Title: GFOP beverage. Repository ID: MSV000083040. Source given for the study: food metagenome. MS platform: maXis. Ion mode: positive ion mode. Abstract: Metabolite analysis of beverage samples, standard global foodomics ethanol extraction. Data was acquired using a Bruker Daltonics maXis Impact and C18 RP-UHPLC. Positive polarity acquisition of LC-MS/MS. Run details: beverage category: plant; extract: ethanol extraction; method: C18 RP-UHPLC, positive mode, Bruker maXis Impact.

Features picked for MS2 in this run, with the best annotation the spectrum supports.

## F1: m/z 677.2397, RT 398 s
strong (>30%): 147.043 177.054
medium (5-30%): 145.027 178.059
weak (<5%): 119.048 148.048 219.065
Fragment formulas: 177.054 C10H9O3+, 147.043 C9H7O2+, 145.027 C9H5O2+. Composition C40H37O10+; not identified further. (p = 0.93).
Chance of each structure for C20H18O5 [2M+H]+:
- Demethoxycurcumin, COc1cc(C=CC(=O)CC(=O)C=Cc2ccc(O)cc2)ccc1O, p=0.30
- none of these, p=0.70

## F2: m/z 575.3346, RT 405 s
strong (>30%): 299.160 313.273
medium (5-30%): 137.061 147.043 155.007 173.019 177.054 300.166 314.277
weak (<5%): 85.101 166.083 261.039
Fragments: 313.273 C19H37O3+, 299.160 C17H24NaO3+. Composition C34H48NaO6+; not identified further. (p = 0.94)

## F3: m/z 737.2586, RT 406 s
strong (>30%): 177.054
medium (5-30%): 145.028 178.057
Composition C42H41O12+; not identified further. Likely class: Diarylheptanoids. (p = 0.96).
Chance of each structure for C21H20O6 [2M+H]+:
- curcumin, COc1cc(C=CC(=O)CC(=O)C=Cc2ccc(O)c(OC)c2)ccc1O, p=0.30
- none of these, p=0.70

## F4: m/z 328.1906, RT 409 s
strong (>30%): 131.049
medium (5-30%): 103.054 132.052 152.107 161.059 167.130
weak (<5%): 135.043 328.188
Peaks explained: 161.059 C10H9O2+, 131.049 C9H7O+, 103.054 C8H7+. Composition C20H26NO3+; not identified further. Likely class: Benzodioxoles. (p = 1.00)

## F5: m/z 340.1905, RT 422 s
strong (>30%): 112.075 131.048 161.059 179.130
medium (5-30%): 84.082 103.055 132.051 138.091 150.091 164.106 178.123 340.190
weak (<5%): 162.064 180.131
Fragments: 164.106 C10H14NO+, 161.059 C10H9O2+, 131.048 C9H7O+, 112.075 C6H10NO+. Composition C21H26NO3+; not identified further. Likely class: Benzodioxoles. (p = 0.99)

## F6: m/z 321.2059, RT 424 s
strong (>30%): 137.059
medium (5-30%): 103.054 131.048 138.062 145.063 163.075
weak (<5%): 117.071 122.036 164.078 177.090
Fragment formulas: 163.075 C10H11O2+, 137.059 C8H9O2+, 131.048 C9H7O+, 103.054 C8H7+. Composition C19H29O4+; not identified further. (p = 1.00)

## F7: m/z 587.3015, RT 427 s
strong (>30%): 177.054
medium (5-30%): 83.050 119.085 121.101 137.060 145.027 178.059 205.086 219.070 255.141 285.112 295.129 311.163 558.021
Main product ions: 177.054 C10H9O3+, 119.085 C9H11+. Composition C36H43O7+; not identified further. Likely class: Diarylheptanoids. (p = 0.94)

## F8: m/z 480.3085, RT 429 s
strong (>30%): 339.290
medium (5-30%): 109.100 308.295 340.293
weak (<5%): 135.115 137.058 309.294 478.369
Main product ions: 339.290 C21H39O3+, 308.295 C20H38NO+, 137.058 C8H9O2+. Level 3: LPE 18:1 | C23H46NO7P | [M+H]+. The chain is known only by its carbons and double bonds.
